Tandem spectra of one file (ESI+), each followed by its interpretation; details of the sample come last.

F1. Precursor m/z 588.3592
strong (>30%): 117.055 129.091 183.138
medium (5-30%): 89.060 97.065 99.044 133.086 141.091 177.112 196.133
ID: Ion C26H54NO13+, likely [M+NH4]+ of C26H50O13; structure open. Class: Carboxylic acids and derivatives. Estimated probability 0.95. tR 7.5 min.
Assigned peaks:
89.060: C4H9O2+
97.065: C6H9O+
99.044: C5H7O2+
117.055: C5H9O3+
129.091: C7H13O2+
133.086: C6H13O3+
141.091: C8H13O2+
177.112: C8H17O4+
183.138: C11H19O2+
196.133: C11H18NO2+

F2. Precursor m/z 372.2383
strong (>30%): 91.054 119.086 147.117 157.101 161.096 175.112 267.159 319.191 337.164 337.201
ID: Ion C19H34NO6+, likely [M+NH4]+ of C19H30O6; structure open. Estimated probability 0.97. tR 7.1 min.
Assigned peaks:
91.054: C7H7+
119.086: C9H11+
147.117: C11H15+
157.101: C12H13+
161.096: C11H13O+
175.112: C12H15O+
267.159: C15H23O4+
319.191: C19H27O4+
337.201: C19H29O5+

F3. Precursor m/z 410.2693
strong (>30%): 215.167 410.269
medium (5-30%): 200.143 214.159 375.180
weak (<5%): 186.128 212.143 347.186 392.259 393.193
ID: Ion C26H36NO3+, likely [M+H]+ of C26H35NO3; structure open. Estimated probability 0.74. tR 7.5 min.
Possible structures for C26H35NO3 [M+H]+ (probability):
0.15 COC(=O)C=C1CCC2C3CC=C4C=C(N5CCCC5)CCC4(C)C3C(=O)CC12C
0.85 none of these
Assigned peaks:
186.128: C13H16N+
200.143: C14H18N+
212.143: C15H18N+
214.159: C15H20N+
215.167: C15H21N+•
392.259: C26H34NO2+
410.269: C26H36NO3+ precursor

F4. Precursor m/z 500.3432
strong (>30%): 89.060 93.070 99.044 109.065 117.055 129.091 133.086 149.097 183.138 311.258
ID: Ion C23H50NO10+, likely [M+NH4]+ of C23H46O10; structure open. Class: Fatty Acyls. Estimated probability 0.92. tR 7.4 min.
Assigned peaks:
89.060: C4H9O2+
93.070: C7H9+
99.044: C5H7O2+
109.065: C7H9O+
117.055: C5H9O3+
129.091: C7H13O2+
133.086: C6H13O3+
149.097: C10H13O+
183.138: C11H19O2+

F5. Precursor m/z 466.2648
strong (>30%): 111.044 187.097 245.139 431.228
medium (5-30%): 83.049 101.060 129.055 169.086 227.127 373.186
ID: Ion C21H40NO10+, likely [M+NH4]+ of C21H36O10; structure open. Estimated probability 0.94. tR 7.2 min.
Assigned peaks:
83.049: C5H7O+
101.060: C5H9O2+
111.044: C6H7O2+
129.055: C6H9O3+
169.086: C9H13O3+
187.097: C9H15O4+
227.127: C12H19O4+
245.139: C12H21O5+
373.186: C18H29O8+
431.228: C21H35O9+

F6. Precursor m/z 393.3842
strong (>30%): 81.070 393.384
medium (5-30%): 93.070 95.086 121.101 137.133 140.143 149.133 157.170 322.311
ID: Ion C25H49N2O+, likely [M+H]+ of C25H48N2O; structure open. Class: Prenol lipids. Estimated probability 0.84. tR 7.1 min.
Assigned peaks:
81.070: C6H9+
93.070: C7H9+
95.086: C7H11+
121.101: C9H13+
137.133: C10H17+
140.143: C9H18N+
149.133: C11H17+
157.170: C9H21N2+
322.311: C21H40NO+
393.384: C25H49N2O+ precursor

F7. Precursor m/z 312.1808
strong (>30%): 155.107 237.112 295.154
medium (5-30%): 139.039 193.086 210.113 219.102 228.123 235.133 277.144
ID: Ion C16H26NO5+, likely [M+NH4]+ of C16H22O5; structure open. Estimated probability 0.99. tR 7.4 min.
Assigned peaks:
139.039: C7H7O3+
155.107: C9H15O2+
193.086: C11H13O3+
210.113: C11H16NO3+
219.102: C13H15O3+
228.123: C11H18NO4+
235.133: C14H19O3+
237.112: C13H17O4+
277.144: C16H21O4+
295.154: C16H23O5+

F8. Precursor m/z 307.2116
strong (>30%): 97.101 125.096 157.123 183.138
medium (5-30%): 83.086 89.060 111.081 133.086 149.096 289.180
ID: Ion C15H31O6+, likely [M+H]+ of C15H30O6; structure open. Estimated probability 0.97. tR 7.5 min.
Assigned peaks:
83.086: C6H11+
89.060: C4H9O2+
97.101: C7H13+
111.081: C7H11O+
125.096: C8H13O+
133.086: C6H13O3+
149.096: C10H13O+
157.123: C9H17O2+

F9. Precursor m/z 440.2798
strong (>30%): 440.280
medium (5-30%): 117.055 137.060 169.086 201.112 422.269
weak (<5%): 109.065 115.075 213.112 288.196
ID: Ion formula probably C27H38NO4+. Estimated probability 0.81. tR 7.2 min.
Assigned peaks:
109.065: C7H9O+
115.075: C6H11O2+
117.055: C5H9O3+
137.060: C8H9O2+
169.086: C9H13O3+
201.112: C10H17O4+
213.112: C11H17O4+
288.196: C18H26NO2+
422.269: C27H36NO3+
440.280: C27H38NO4+ precursor

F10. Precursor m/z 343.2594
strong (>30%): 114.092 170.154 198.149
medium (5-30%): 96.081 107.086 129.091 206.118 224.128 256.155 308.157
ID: Ion C18H35N2O4+, likely [M+H]+ of C18H34N2O4; structure open. Class: Fatty Acyls. Estimated probability 0.95. tR 7.2 min.
Assigned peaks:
96.081: C6H10N+
107.086: C8H11+
114.092: C6H12NO+
129.091: C7H13O2+
170.154: C10H20NO+
198.149: C11H20NO2+
256.155: C13H22NO4+

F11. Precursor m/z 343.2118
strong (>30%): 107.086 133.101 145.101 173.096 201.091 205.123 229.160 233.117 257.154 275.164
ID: Ion C18H31O6+, likely [M+H]+ of C18H30O6; structure open. Estimated probability 0.92. tR 7.5 min.
Assigned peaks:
107.086: C8H11+
133.101: C10H13+
145.101: C11H13+
173.096: C12H13O+
257.154: C17H21O2+
275.164: C17H23O3+

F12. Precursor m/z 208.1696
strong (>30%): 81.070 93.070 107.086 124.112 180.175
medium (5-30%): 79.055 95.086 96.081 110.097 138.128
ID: Ion formula probably C13H22NO+. Estimated probability 0.58. tR 7.2 min.
Assigned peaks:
79.055: C6H7+
81.070: C6H9+
93.070: C7H9+
95.086: C7H11+
96.081: C6H10N+
107.086: C8H11+
110.097: C7H12N+
124.112: C8H14N+
138.128: C9H16N+
180.175: C12H22N+

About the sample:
Source given for the study: Ocean Environmental Samples
MS platform: Q Exactive
Method: Q Exactive
Project: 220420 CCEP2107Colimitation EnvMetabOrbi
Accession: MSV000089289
